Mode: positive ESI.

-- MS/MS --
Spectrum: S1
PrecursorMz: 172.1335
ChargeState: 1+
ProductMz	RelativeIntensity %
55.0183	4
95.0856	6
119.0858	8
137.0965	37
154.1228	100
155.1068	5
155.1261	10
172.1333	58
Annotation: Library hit: gabapentin; C9H17NO2; [M+H]+; NCC1(CC(=O)O)CCCCC1. Belongs to Carboxylic acids and derivatives. Observed at 1.7 min.
Assigned peaks: 55.0183 C3H3O+ (C6H15NO lost) | 95.0856 C7H11+ (C2H7NO2 lost) | 119.0858 C9H11+ (2 H2O + NH3 lost) | 137.0965 C9H13O+ (H2O + NH3 lost) | 154.1228 C9H16NO+ (H2O lost) | 155.1068 C9H15O2+ (NH3 lost) | 172.1333 C9H18NO2+ (precursor)

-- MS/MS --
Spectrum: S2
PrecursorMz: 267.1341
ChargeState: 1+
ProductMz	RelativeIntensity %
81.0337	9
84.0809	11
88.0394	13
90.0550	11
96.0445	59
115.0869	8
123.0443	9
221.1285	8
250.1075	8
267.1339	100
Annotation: C13H19N2O4+; most likely C13H18N2O4 as [M+H]+. No structure assigned. Observed at 0.6 min.
Assigned peaks: 81.0337 C5H5O+ (C8H14N2O3 lost) | 84.0809 C5H10N+ (C8H9NO4 lost) | 88.0394 C3H6NO2+ (C10H13NO2 lost) | 90.0550 C3H8NO2+ (C10H11NO2 lost) | 96.0445 C5H6NO+ (C8H13NO3 lost) | 115.0869 C5H11N2O+ (C8H8O3 lost) | 123.0443 C7H7O2+ (C6H12N2O2 lost) | 221.1285 C12H17N2O2+ (CH2O2 lost) | 250.1075 C13H16NO4+ (NH3 lost) | 267.1339 C13H19N2O4+ (precursor)

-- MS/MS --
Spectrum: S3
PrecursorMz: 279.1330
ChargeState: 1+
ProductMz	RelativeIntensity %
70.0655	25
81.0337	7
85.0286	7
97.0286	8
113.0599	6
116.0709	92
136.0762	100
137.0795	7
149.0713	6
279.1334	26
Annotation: tyrosyl-proline, C14H18N2O4, [M+H]+, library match (level 2). SMILES NC(Cc1ccc(O)cc1)C(=O)N1CCCC1C(=O)O. (Organic acids and derivatives / Carboxylic acids and derivatives). Observed at 0.6 min.
Assigned peaks: 70.0655 C4H8N+ pyrrolinium (proline/pyrrolidine immonium) | 85.0286 C4H5O2+ (C10H14N2O2 lost) | 116.0709 C5H10NO2+ (C9H9NO2 lost) | 136.0762 C8H10NO+ tyrosine immonium | 279.1334 C14H19N2O4+ (precursor)

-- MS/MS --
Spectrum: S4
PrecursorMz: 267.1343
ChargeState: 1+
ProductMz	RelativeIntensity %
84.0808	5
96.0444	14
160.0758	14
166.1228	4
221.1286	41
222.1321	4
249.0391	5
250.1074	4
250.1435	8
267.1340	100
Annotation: The ion is C13H19N2O4+. Likely class: Carboxylic acids and derivatives. Observed at 1.8 min.
Assigned peaks: 84.0808 C5H10N+ (C8H9NO4 lost) | 96.0444 C5H6NO+ (C8H13NO3 lost) | 160.0758 C10H10NO+ (C3H9NO3 lost) | 166.1228 C10H16NO+ (C3H3NO3 lost) | 221.1286 C12H17N2O2+ (CH2O2 lost) | 250.1074 C13H16NO4+ (NH3 lost) | 267.1340 C13H19N2O4+ (precursor)
Possible structures for C13H18N2O4 [M+H]+ (probability): CC(CC(N)=O)NC(Cc1ccc(O)cc1)C(=O)O: 9% | 2-(4-aminobutanoylamino)-3-(4-hydroxyphenyl)propanoic acid, NCCCC(=O)NC(Cc1ccc(O)cc1)C(=O)O: 8% | none of these: 83%

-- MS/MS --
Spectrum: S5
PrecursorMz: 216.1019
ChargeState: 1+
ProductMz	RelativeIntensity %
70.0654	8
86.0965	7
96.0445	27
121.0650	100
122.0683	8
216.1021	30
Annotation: The ion is C13H14NO2+. Observed at 0.6 min.
Assigned peaks: 70.0654 C4H8N+ (C9H6O2 lost) | 96.0445 C5H6NO+ (C8H8O lost) | 121.0650 C8H9O+ (C5H5NO lost) | 216.1021 C13H14NO2+ (precursor)

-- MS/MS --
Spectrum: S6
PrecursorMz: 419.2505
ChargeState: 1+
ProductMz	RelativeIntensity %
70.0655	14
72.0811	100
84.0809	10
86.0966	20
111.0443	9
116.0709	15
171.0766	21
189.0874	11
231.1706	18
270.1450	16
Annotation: C18H35N4O7+; most likely C18H34N4O7 as [M+H]+. No structure assigned. Likely class: Carboxylic acids and derivatives. Observed at 2.2 min.
Assigned peaks: 70.0655 C4H8N+ | 72.0811 C4H10N+ | 84.0809 C5H10N+ | 86.0966 C5H12N+ | 111.0443 C6H7O2+ | 116.0709 C5H10NO2+ | 171.0766 C7H11N2O3+ | 189.0874 C7H13N2O4+ | 231.1706 C11H23N2O3+ (C7H12N2O4 lost) | 270.1450 C12H20N3O4+ (C6H15NO3 lost)
Possible structures for C18H34N4O7 [M+H]+ (probability): CC(C)CC(NC(=O)C(NC(=O)C(NC(=O)C(N)CO)C(C)O)C(C)C)C(=O)O: 22% | CCC(C)C(NC(=O)C(NC(=O)C(NC(=O)C(N)CO)C(C)O)C(C)C)C(=O)O (in silico): 3% | none of these: 75%

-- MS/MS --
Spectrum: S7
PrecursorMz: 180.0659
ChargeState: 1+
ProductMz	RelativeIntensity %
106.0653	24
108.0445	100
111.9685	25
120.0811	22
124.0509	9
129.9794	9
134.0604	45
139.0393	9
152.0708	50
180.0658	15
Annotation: The ion is C9H10NO3+. Observed at 1.5 min.
Assigned peaks: 106.0653 C7H8N+ (C2H2O3 lost) | 108.0445 C6H6NO+ (C3H4O2 lost) | 134.0604 C8H8NO+ (CH2O2 lost) | 139.0393 C7H7O3+ (C2H3N lost) | 152.0708 C8H10NO2+ (CO lost) | 180.0658 C9H10NO3+ (precursor)
Possible structures (probability): 2-[2-formyl-5-(hydroxymethyl)pyrrol-1-yl]propanoic acid, CC(C(=O)O)n1c(C=O)ccc1CO as [M+H-H2O]+ (in silico): 12% | CC1C(=O)OCc2ccc(C=O)n21 as [M+H]+: 8% | none of these: 80%

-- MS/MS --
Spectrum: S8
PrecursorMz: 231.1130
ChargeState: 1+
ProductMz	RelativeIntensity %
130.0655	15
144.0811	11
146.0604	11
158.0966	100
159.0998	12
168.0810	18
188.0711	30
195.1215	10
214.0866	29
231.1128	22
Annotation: Tetrahydroharman-3-carboxylic acid, C13H14N2O2, [M+H]+, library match (level 2). SMILES c12c([nH]c3ccccc13)C(C)NC(C(=O)O)C2. (Alkaloids and derivatives > Harmala alkaloids). Observed at 2.0 min.
Assigned peaks: 130.0655 C9H8N+ indolylmethyl (quinolinium) | 144.0811 C10H10N+ (C3H5NO2 lost) | 146.0604 C9H8NO+ (C4H7NO lost) | 158.0966 C11H12N+ (C2H3NO2 lost) | 168.0810 C12H10N+ (CH5NO2 lost) | 188.0711 C11H10NO2+ (C2H5N lost) | 214.0866 C13H12NO2+ (NH3 lost) | 231.1128 C13H15N2O2+ (precursor)

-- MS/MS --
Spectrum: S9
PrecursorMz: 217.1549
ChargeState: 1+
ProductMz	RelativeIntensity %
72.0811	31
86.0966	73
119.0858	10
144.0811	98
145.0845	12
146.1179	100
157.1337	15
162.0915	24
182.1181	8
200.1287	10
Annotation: C10H21N2O3+; most likely C10H20N2O3 as [M+H]+. No structure assigned. Likely class: Carboxylic acids and derivatives. Observed at 2.0 min.
Assigned peaks: 72.0811 C4H10N+ (C6H11NO3 lost) | 86.0966 C5H12N+ (C5H9NO3 lost) | 119.0858 C9H11+ (CH10N2O3 lost) | 146.1179 C7H16NO2+ (C3H5NO lost) | 157.1337 C8H17N2O+ (C2H4O2 lost) | 182.1181 C10H16NO2+ (H2O + NH3 lost) | 200.1287 C10H18NO3+ (NH3 lost)
Possible structures for C10H20N2O3 [M+H]+ (probability): COC(=O)C(CC(C)C)NC(=O)C(C)N (in silico): 7% | CCC(C)C(NC(=O)C(C)N)C(=O)OC (in silico): 3% | none of these: 90%

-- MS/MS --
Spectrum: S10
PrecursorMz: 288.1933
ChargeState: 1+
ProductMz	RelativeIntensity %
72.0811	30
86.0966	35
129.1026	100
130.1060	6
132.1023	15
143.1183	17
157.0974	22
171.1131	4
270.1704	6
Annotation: C13H26N3O4+; most likely C13H25N3O4 as [M+H]+. No structure assigned. Likely class: Carboxylic acids and derivatives. Observed at 2.1 min.
Assigned peaks: 72.0811 C4H10N+ | 86.0966 C5H12N+ | 129.1026 C6H13N2O+ (C7H13NO3 lost) | 132.1023 C6H14NO2+ (C7H12N2O2 lost) | 143.1183 C7H15N2O+ (C6H11NO3 lost) | 157.0974 C7H13N2O2+ (C6H13NO2 lost) | 171.1131 C8H15N2O2+ (C5H11NO2 lost)
Possible structures for C13H25N3O4 [M+H]+ (probability): Gly-Val-Leu, CC(C)CC(NC(=O)C(NC(=O)CN)C(C)C)C(=O)O: 32% | Gly-Val-Ile, CCC(C)C(NC(=O)C(NC(=O)CN)C(C)C)C(=O)O: 7% | none of these: 61%

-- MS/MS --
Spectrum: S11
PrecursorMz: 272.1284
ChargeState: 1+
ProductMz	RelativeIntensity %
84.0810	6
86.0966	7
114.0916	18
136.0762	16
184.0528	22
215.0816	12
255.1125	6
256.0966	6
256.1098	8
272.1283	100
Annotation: The ion is C16H18NO3+. Observed at 1.9 min.
Assigned peaks: 84.0810 C5H10N+ (C11H8O3 lost) | 86.0966 C5H12N+ (C11H6O3 lost) | 114.0916 C6H12NO+ (C10H6O2 lost) | 136.0762 C8H10NO+ (C8H8O2 lost) | 184.0528 C12H8O2+• | 256.0966 C15H14NO3+ (CH4 lost) | 256.1098 C16H16O3+• | 272.1283 C16H18NO3+ (precursor)

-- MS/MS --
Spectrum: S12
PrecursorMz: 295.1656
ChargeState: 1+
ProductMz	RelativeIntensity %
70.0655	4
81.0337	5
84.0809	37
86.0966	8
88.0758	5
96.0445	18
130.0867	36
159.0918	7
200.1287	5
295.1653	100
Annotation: The ion is C15H23N2O4+. Likely class: Carboxylic acids and derivatives. Observed at 0.6 min.
Assigned peaks: 70.0655 C4H8N+ | 81.0337 C5H5O+ | 84.0809 C5H10N+ | 86.0966 C5H12N+ | 88.0758 C4H10NO+ | 96.0445 C5H6NO+ (C10H17NO3 lost) | 130.0867 C6H12NO2+ (C9H11NO2 lost) | 159.0918 C10H11N2+ (C5H12O4 lost) | 200.1287 C10H18NO3+ (C5H5NO lost) | 295.1653 C15H23N2O4+ (precursor)

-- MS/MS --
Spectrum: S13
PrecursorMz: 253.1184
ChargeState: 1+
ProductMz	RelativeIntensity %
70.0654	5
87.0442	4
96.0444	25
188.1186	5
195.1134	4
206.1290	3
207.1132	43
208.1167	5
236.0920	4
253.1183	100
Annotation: The ion is C12H17N2O4+. Observed at 0.6 min.
Assigned peaks: 70.0654 C4H8N+ (C8H9NO4 lost) | 87.0442 C4H7O2+ (C8H10N2O2 lost) | 96.0444 C5H6NO+ (C7H11NO3 lost) | 195.1134 C10H15N2O2+ (C2H2O2 lost) | 207.1132 C11H15N2O2+ (CH2O2 lost) | 236.0920 C12H14NO4+ (NH3 lost) | 253.1183 C12H17N2O4+ (precursor)

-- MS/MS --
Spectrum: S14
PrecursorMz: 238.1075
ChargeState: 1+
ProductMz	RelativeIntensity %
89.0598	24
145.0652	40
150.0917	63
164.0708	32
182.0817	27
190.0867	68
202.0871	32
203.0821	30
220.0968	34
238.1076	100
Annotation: C12H16NO4+; most likely C12H15NO4 as [M+H]+. No structure assigned. Observed at 1.2 min.
Assigned peaks: 89.0598 C4H9O2+ (C8H7NO2 lost) | 145.0652 C10H9O+ (C2H7NO3 lost) | 150.0917 C9H12NO+ (C3H4O3 lost) | 164.0708 C9H10NO2+ (C3H6O2 lost) | 182.0817 C9H12NO3+ (C3H4O lost) | 190.0867 C11H12NO2+ (CH4O2 lost) | 202.0871 C12H12NO2+ (2 H2O lost) | 220.0968 C12H14NO3+ (H2O lost) | 238.1076 C12H16NO4+ (precursor)
Possible structures for C12H15NO4 [M+H]+ (probability): Funebradiol, CC1=C(n2c(CO)ccc2CO)C(=O)OC1C: 5% | 3-hydroxypropionyl phenylalanine, O=C(CCO)NC(Cc1ccccc1)C(=O)O: 5% | none of these: 90%

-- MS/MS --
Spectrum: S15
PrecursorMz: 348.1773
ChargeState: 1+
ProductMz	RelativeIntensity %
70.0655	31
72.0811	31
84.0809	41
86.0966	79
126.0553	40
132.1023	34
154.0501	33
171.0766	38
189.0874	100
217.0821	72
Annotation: C14H26N3O7+; most likely C14H25N3O7 as [M+H]+. No structure assigned. Observed at 0.6 min.
Assigned peaks: 70.0655 C4H8N+ | 72.0811 C4H10N+ | 84.0809 C5H10N+ | 86.0966 C5H12N+ | 126.0553 C6H8NO2+ | 132.1023 C6H14NO2+ | 154.0501 C7H8NO3+ (C7H18N2O4 lost) | 171.0766 C7H11N2O3+ (C7H15NO4 lost) | 189.0874 C7H13N2O4+ (C7H13NO3 lost) | 217.0821 C8H13N2O5+ (C6H13NO2 lost)

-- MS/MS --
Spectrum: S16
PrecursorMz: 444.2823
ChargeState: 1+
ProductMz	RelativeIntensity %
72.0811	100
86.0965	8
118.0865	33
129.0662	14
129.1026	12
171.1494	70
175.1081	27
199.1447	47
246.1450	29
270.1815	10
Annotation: C20H38N5O6+; most likely C20H37N5O6 as [M+H]+. No structure assigned. Likely class: Polypeptides. Observed at 2.1 min.
Assigned peaks: 72.0811 C4H10N+ | 86.0965 C5H12N+ | 118.0865 C5H12NO2+ | 129.0662 C5H9N2O2+ | 129.1026 C6H13N2O+ | 171.1494 C9H19N2O+ | 175.1081 C7H15N2O3+ | 199.1447 C10H19N2O2+ | 246.1450 C10H20N3O4+ (C10H18N2O2 lost) | 270.1815 C13H24N3O3+ (C7H14N2O3 lost)
Possible structures for C20H37N5O6 [M+H]+ (probability): CC(NC(=O)C(NC(=O)C(N)C(C)C)C(C)C)C(=O)NCC(=O)NC(C(=O)O)C(C)C (in silico): 21% | none of these: 79%

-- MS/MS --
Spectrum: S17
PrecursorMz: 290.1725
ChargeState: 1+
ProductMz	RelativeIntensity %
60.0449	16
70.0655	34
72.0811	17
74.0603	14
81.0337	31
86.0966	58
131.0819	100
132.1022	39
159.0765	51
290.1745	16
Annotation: C12H24N3O5+; most likely C12H23N3O5 as [M+H]+. No structure assigned. Observed at 0.7 min.
Assigned peaks: 60.0449 C2H6NO+ | 70.0655 C4H8N+ | 72.0811 C4H10N+ | 74.0603 C3H8NO+ | 81.0337 C5H5O+ | 86.0966 C5H12N+ | 131.0819 C5H11N2O2+ (C7H13NO3 lost) | 132.1022 C6H14NO2+ (C6H10N2O3 lost) | 159.0765 C6H11N2O3+ (C6H13NO2 lost) | 290.1745 C12H24N3O5+ (precursor)

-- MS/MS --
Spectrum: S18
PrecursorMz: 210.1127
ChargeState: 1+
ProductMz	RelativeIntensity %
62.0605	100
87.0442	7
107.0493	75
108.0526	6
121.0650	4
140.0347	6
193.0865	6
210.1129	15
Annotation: C11H16NO3+; most likely C11H15NO3 as [M+H]+. No structure assigned. Observed at 1.2 min.
Assigned peaks: 62.0605 C2H8NO+ (C9H8O2 lost) | 87.0442 C4H7O2+ (C7H9NO lost) | 107.0493 C7H7O+ (C4H9NO2 lost) | 121.0650 C8H9O+ (C3H7NO2 lost) | 140.0347 C6H6NO3+ (C5H10 lost) | 193.0865 C11H13O3+ (NH3 lost) | 210.1129 C11H16NO3+ (precursor)
Possible structures for C11H15NO3 [M+H]+ (probability): N-(2-hydroxyethyl)-3-(4-hydroxyphenyl)propanamide, O=C(CCc1ccc(O)cc1)NCCO: 28% | NCCOC(=O)CCc1ccc(O)cc1 (in silico): 11% | none of these: 61%

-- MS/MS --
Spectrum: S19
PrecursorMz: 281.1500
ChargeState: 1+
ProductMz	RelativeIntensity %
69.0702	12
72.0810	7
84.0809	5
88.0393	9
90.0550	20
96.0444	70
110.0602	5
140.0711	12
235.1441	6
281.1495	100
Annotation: C14H21N2O4+; most likely C14H20N2O4 as [M+H]+. No structure assigned. Observed at 1.3 min.
Assigned peaks: 69.0702 C5H9+ | 72.0810 C4H10N+ | 84.0809 C5H10N+ (C9H11NO4 lost) | 88.0393 C3H6NO2+ (C11H15NO2 lost) | 90.0550 C3H8NO2+ (C11H13NO2 lost) | 96.0444 C5H6NO+ (C9H15NO3 lost) | 110.0602 C6H8NO+ (C8H13NO3 lost) | 140.0711 C7H10NO2+ (C7H11NO2 lost) | 235.1441 C13H19N2O2+ (CH2O2 lost) | 281.1495 C14H21N2O4+ (precursor)

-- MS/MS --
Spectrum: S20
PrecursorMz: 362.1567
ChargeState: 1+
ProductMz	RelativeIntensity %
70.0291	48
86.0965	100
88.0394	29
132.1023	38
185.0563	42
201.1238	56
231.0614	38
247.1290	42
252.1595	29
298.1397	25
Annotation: C14H24N3O8+; most likely C14H23N3O8 as [M+H]+. No structure assigned. Observed at 1.3 min.
Assigned peaks: 70.0291 C3H4NO+ | 86.0965 C5H12N+ | 88.0394 C3H6NO2+ | 132.1023 C6H14NO2+ | 185.0563 C7H9N2O4+ (C7H15NO4 lost) | 201.1238 C9H17N2O3+ (C5H7NO5 lost) | 231.0614 C8H11N2O6+ (C6H13NO2 lost) | 247.1290 C10H19N2O5+ (C4H5NO3 lost) | 298.1397 C13H20N3O5+ (CH2O2 + H2O lost)
Possible structures for C14H23N3O8 [M+H]+ (probability): Asp-Asp-Ile, CCC(C)C(NC(=O)C(CC(=O)O)NC(=O)C(N)CC(=O)O)C(=O)O: 12% | Asp-Asp-Leu, CC(C)CC(NC(=O)C(CC(=O)O)NC(=O)C(N)CC(=O)O)C(=O)O: 11% | none of these: 77%

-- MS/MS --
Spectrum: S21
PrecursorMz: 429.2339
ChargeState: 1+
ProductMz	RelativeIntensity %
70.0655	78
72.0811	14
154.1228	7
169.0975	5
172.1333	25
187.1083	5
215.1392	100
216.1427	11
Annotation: C19H33N4O7+; most likely C19H32N4O7 as [M+H]+. No structure assigned. Likely class: Polypeptides. Observed at 1.3 min.
Assigned peaks: 70.0655 C4H8N+ | 72.0811 C4H10N+ | 154.1228 C9H16NO+ | 169.0975 C8H13N2O2+ | 172.1333 C9H18NO2+ | 187.1083 C8H15N2O3+ | 215.1392 C10H19N2O3+
Possible structures for C19H32N4O7 [M+H]+ (probability): CC(C)C(N)C(=O)NC(CC(=O)O)C(=O)N1CCCC1C(=O)NC(C(=O)O)C(C)C (in silico): 22% | none of these: 78%

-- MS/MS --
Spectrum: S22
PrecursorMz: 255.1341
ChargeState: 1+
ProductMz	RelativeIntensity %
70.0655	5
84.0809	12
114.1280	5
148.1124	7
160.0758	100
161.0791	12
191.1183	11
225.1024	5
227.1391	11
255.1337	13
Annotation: The ion is C12H19N2O4+. Observed at 0.6 min.
Assigned peaks: 70.0655 C4H8N+ (C8H11NO4 lost) | 84.0809 C5H10N+ (C7H9NO4 lost) | 114.1280 C7H16N+ (C5H3NO4 lost) | 148.1124 C10H14N+ (C2H5NO4 lost) | 160.0758 C10H10NO+ (C2H9NO3 lost) | 191.1183 C11H15N2O+ (CH2O2 + H2O lost) | 227.1391 C11H19N2O3+ (CO lost) | 255.1337 C12H19N2O4+ (precursor)

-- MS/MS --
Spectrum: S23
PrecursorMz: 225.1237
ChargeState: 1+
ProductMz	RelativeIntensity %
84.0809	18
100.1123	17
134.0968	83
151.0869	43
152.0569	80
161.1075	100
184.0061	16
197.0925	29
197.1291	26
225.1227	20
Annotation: The ion is C11H17N2O3+. Observed at 1.3 min.
Assigned peaks: 84.0809 C5H10N+ (C6H7NO3 lost) | 100.1123 C6H14N+ (C5H3NO3 lost) | 134.0968 C9H12N+ (C2H5NO3 lost) | 151.0869 C8H11N2O+ (C3H6O2 lost) | 161.1075 C10H13N2+ (CH2O2 + H2O lost) | 197.0925 C9H13N2O3+ (C2H4 lost) | 197.1291 C10H17N2O2+ (CO lost) | 225.1227 C11H17N2O3+ (precursor)

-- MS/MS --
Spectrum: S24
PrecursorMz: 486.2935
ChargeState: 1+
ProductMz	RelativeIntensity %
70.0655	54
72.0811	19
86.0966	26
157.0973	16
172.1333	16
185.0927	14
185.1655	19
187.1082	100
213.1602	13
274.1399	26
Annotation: C22H40N5O7+; most likely C22H39N5O7 as [M+H]+. No structure assigned. Likely class: Polypeptides. Observed at 2.0 min.
Assigned peaks: 70.0655 C4H8N+ | 72.0811 C4H10N+ | 86.0966 C5H12N+ | 157.0973 C7H13N2O2+ | 172.1333 C9H18NO2+ | 185.0927 C8H13N2O3+ | 185.1655 C10H21N2O+ | 187.1082 C8H15N2O3+ | 213.1602 C11H21N2O2+ | 274.1399 C11H20N3O5+
Possible structures for C22H39N5O7 [M+H]+ (probability): CC(C)CC(NC(=O)C(N)C(C)C)C(=O)NC(CO)C(=O)N1CCCC1C(=O)NC(C)C(=O)O: 11% | CCC(C)C(NC(=O)C(N)C(C)C)C(=O)NC(CO)C(=O)N1CCCC1C(=O)NC(C)C(=O)O (in silico): 3% | none of these: 86%

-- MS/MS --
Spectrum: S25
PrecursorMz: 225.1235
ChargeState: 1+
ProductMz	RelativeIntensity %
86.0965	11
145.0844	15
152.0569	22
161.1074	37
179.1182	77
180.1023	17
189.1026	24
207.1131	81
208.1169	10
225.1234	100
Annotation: The ion is C11H17N2O3+. Observed at 2.1 min.
Assigned peaks: 86.0965 C5H12N+ (C6H5NO3 lost) | 161.1074 C10H13N2+ (CH2O2 + H2O lost) | 179.1182 C10H15N2O+ (CH2O2 lost) | 180.1023 C10H14NO2+ (CH3NO lost) | 189.1026 C11H13N2O+ (2 H2O lost) | 207.1131 C11H15N2O2+ (H2O lost) | 225.1234 C11H17N2O3+ (precursor)

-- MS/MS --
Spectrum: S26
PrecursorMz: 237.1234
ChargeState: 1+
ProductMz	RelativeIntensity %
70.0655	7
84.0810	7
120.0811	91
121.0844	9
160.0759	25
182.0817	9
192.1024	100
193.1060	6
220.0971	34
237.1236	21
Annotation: C12H17N2O3+; most likely C12H16N2O3 as [M+H]+. No structure assigned. Observed at 0.6 min.
Assigned peaks: 70.0655 C4H8N+ (C8H9NO3 lost) | 84.0810 C5H10N+ (C7H7NO3 lost) | 120.0811 C8H10N+ (C4H7NO3 lost) | 160.0759 C10H10NO+ (C2H7NO2 lost) | 182.0817 C9H12NO3+ (C3H5N lost) | 192.1024 C11H14NO2+ (CH3NO lost) | 220.0971 C12H14NO3+ (NH3 lost) | 237.1236 C12H17N2O3+ (precursor)

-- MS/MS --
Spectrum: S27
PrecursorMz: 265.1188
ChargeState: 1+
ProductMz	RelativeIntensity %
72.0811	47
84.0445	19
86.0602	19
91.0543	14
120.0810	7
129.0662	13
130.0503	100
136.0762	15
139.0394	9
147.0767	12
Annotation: Level 3: C13H16N2O4 | [M+H]+ | Phenylacetylglutamine or isomer | c1(CC(=O)NC(CCC(N)=O)C(=O)O)ccccc1. Class: Organic acids and derivatives / Carboxylic acids and derivatives. Observed at 2.0 min.
Assigned peaks: 84.0445 C4H6NO+ (C9H11NO3 lost) | 91.0543 C7H7+ (C6H10N2O4 lost) | 129.0662 C5H9N2O2+ (C8H8O2 lost) | 130.0503 C5H8NO3+ (C8H9NO lost) | 136.0762 C8H10NO+ (C5H7NO3 lost) | 147.0767 C5H11N2O3+ (C8H6O lost)

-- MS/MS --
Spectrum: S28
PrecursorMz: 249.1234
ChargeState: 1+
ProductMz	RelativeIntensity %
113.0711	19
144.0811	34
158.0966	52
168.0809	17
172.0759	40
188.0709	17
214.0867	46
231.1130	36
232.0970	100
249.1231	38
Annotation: The ion is C13H17N2O3+. Observed at 1.3 min.
Assigned peaks: 113.0711 C5H9N2O+ (C8H8O2 lost) | 144.0811 C10H10N+ (C3H7NO3 lost) | 158.0966 C11H12N+ (C2H5NO3 lost) | 168.0809 C12H10N+ (CH7NO3 lost) | 172.0759 C11H10NO+ (C2H7NO2 lost) | 188.0709 C11H10NO2+ (C2H7NO lost) | 214.0867 C13H12NO2+ (H2O + NH3 lost) | 231.1130 C13H15N2O2+ (H2O lost) | 232.0970 C13H14NO3+ (NH3 lost) | 249.1231 C13H17N2O3+ (precursor)
Possible structures for C13H16N2O3 [M+H]+ (probability): 2-amino-3-[2-(2-hydroxyethyl)-1H-indol-3-yl]propanoic acid, NC(Cc1c(CCO)[nH]c2ccccc12)C(=O)O: 20% | none of these: 80%

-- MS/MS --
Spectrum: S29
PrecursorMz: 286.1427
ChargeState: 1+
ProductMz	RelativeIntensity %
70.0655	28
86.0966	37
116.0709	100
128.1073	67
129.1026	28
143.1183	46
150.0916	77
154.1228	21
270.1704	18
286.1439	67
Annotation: The ion is C17H20NO3+. Observed at 1.9 min.
Assigned peaks: 70.0655 C4H8N+ | 86.0966 C5H12N+ | 116.0709 C5H10NO2+ (C12H10O lost) | 128.1073 C7H14NO+ (C10H6O2 lost) | 150.0916 C9H12NO+ (C8H8O2 lost) | 154.1228 C9H16NO+ (C8H4O2 lost) | 286.1439 C17H20NO3+ (precursor)

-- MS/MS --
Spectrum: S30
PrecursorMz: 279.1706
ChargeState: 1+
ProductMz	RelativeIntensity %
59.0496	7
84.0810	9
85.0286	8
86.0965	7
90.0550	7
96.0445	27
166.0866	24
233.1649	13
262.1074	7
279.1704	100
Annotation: C15H23N2O3+; most likely C15H22N2O3 as [M+H]+. No structure assigned. Observed at 1.5 min.
Assigned peaks: 59.0496 C3H7O+ | 84.0810 C5H10N+ (C10H13NO3 lost) | 85.0286 C4H5O2+ (C11H18N2O lost) | 86.0965 C5H12N+ (C10H11NO3 lost) | 90.0550 C3H8NO2+ (C12H15NO lost) | 96.0445 C5H6NO+ (C10H17NO2 lost) | 166.0866 C9H12NO2+ (C6H11NO lost) | 233.1649 C14H21N2O+ (CH2O2 lost) | 279.1704 C15H23N2O3+ (precursor)
Possible structures for C15H22N2O3 [M+H]+ (probability): H-Ile-Phe, CCC(C)C(N)C(=O)NC(Cc1ccccc1)C(=O)O: 9% | H-Leu-Phe-OH, CC(C)CC(N)C(=O)NC(Cc1ccccc1)C(=O)O: 5% | none of these: 86%

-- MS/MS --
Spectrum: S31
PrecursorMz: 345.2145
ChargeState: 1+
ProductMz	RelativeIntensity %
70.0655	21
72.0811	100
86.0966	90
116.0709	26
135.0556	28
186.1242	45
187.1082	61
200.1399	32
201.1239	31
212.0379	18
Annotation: C15H29N4O5+; most likely C15H28N4O5 as [M+H]+. No structure assigned. Observed at 2.1 min.
Assigned peaks: 70.0655 C4H8N+ | 72.0811 C4H10N+ | 86.0966 C5H12N+ | 116.0709 C5H10NO2+ | 135.0556 C7H7N2O+ | 186.1242 C8H16N3O2+ (C7H13NO3 lost) | 187.1082 C8H15N2O3+ (C7H14N2O2 lost) | 200.1399 C9H18N3O2+ (C6H11NO3 lost) | 201.1239 C9H17N2O3+ (C6H12N2O2 lost)

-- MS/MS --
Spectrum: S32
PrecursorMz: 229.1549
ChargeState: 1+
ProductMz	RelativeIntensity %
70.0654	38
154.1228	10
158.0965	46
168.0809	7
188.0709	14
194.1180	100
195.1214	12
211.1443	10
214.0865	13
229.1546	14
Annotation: The ion is C11H21N2O3+. Observed at 2.0 min.
Assigned peaks: 70.0654 C4H8N+ (C7H13NO3 lost) | 154.1228 C9H16NO+ (C2H5NO2 lost) | 158.0965 C11H12N+ (H9NO3 lost) | 194.1180 C11H16NO2+ (H2O + NH3 lost) | 211.1443 C11H19N2O2+ (H2O lost) | 229.1546 C11H21N2O3+ (precursor)
Possible structures (probability): isoproterenol, CC(C)NCC(O)c1ccc(O)c(O)c1 as [M+NH4]+: 30% | 2-[[2-[1-(aminomethyl)cyclohexyl]acetyl]amino]acetic acid, NCC1(CC(=O)NCC(=O)O)CCCCC1 as [M+H]+ (in silico): 5% | 2-[1-[[(2-aminoacetyl)amino]methyl]cyclohexyl]acetic acid, NCC(=O)NCC1(CC(=O)O)CCCCC1 as [M+H]+: 4% | none of these: 61%

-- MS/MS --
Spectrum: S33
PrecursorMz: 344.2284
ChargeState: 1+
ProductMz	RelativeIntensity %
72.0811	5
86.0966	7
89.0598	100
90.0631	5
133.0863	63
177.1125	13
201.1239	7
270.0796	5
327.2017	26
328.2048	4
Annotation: [M+NH4]+ of C14H30O8: heptaethylene glycol, OCCOCCOCCOCCOCCOCCOCCO. Likely class: Organooxygen compounds. Observed at 2.2 min.
Assigned peaks: 89.0598 C4H9O2+ | 133.0863 C6H13O3+ | 177.1125 C8H17O4+ (C6H17NO4 lost) | 327.2017 C14H31O8+ (NH3 lost)
Possible structures for C14H30O8 [M+NH4]+ (probability): heptaethylene glycol, OCCOCCOCCOCCOCCOCCOCCO: 95% | none of these: 5%

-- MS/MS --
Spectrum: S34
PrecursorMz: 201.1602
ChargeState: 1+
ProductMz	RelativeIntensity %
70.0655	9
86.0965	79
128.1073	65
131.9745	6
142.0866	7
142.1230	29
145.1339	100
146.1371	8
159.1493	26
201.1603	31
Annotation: C10H20N2O2, [M+H]+, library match (level 2). SMILES CCC(=O)NCCCCCNC(C)=O. Observed at 1.5 min.
Assigned peaks: 70.0655 C4H8N+ (C6H13NO2 lost) | 86.0965 C5H12N+ (C5H9NO2 lost) | 128.1073 C7H14NO+ (C3H7NO lost) | 142.1230 C8H16NO+ (C2H5NO lost) | 145.1339 C7H17N2O+ (C3H4O lost) | 159.1493 C8H19N2O+ (C2H2O lost) | 201.1603 C10H21N2O2+ (precursor)

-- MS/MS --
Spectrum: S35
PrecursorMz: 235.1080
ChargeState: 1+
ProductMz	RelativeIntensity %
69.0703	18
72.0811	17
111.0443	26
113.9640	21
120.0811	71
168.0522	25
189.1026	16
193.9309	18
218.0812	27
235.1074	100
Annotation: C12H15N2O3+; most likely C12H11NO3 as [M+NH4]+. No structure assigned. Observed at 1.5 min.
Assigned peaks: 69.0703 C5H9+ (C7H6N2O3 lost) | 72.0811 C4H10N+ (C8H5NO3 lost) | 111.0443 C6H7O2+ (C6H8N2O lost) | 120.0811 C8H10N+ (C4H5NO3 lost) | 189.1026 C11H13N2O+ (CH2O2 lost) | 218.0812 C12H12NO3+ (NH3 lost) | 235.1074 C12H15N2O3+ (precursor)

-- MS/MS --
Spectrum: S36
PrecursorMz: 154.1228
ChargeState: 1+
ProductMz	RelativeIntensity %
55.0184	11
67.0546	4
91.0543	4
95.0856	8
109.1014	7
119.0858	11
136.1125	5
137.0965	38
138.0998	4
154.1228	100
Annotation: The ion is C9H16NO+. Observed at 0.8 min.
Assigned peaks: 55.0184 C3H3O+ (C6H13N lost) | 67.0546 C5H7+ (C4H9NO lost) | 91.0543 C7H7+ (C2H9NO lost) | 95.0856 C7H11+ (C2H5NO lost) | 109.1014 C8H13+ (CH3NO lost) | 119.0858 C9H11+ (H2O + NH3 lost) | 136.1125 C9H14N+ (H2O lost) | 137.0965 C9H13O+ (NH3 lost) | 154.1228 C9H16NO+ (precursor)

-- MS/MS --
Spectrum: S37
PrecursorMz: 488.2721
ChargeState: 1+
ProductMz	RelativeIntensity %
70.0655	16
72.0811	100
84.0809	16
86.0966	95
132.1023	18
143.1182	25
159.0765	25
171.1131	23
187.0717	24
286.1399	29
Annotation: C21H38N5O8+; most likely C21H37N5O8 as [M+H]+. No structure assigned. Likely class: Carboxylic acids and derivatives. Observed at 2.3 min.
Assigned peaks: 70.0655 C4H8N+ | 72.0811 C4H10N+ | 84.0809 C5H10N+ | 86.0966 C5H12N+ | 132.1023 C6H14NO2+ | 143.1182 C7H15N2O+ | 159.0765 C6H11N2O3+ | 171.1131 C8H15N2O2+ | 187.0717 C7H11N2O4+ | 286.1399 C12H20N3O5+
Possible structures for C21H37N5O8 [M+H]+ (probability): CC(C)CC(NC(=O)C(C)NC(=O)C(CC(=O)O)NC(=O)C(C)NC(=O)C(N)C(C)C)C(=O)O (in silico): 10% | none of these: 90%

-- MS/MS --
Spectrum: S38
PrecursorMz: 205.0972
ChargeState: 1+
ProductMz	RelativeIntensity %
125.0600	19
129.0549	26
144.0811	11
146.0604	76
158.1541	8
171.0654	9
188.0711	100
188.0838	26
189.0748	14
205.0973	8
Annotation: Level 3: C11H12N2O2 | [M+H]+ | Tryptophan or isomer | NC(Cc1c[nH]c2ccccc12)C(=O)O The isomer O=C(O)CNCc1c[nH]c2ccccc12 fits about as well. (Organoheterocyclic compounds / Indoles and derivatives). Observed at 1.1 min.
Assigned peaks: 144.0811 C10H10N+ (CH3NO2 lost) | 146.0604 C9H8NO+ (C2H5NO lost) | 188.0711 C11H10NO2+ (NH3 lost) | 205.0973 C11H13N2O2+ (precursor)

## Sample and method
Organism or sample type: Homo sapiens
Instrument: Q Exactive
Study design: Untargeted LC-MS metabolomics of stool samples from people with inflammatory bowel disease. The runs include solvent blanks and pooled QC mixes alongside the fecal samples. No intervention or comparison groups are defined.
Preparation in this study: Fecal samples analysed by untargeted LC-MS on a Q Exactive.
Sample metadata: clinical group: inflammatory bowel disease; material: feces
Study: IBD Stool Samples Metabolomics
Keywords: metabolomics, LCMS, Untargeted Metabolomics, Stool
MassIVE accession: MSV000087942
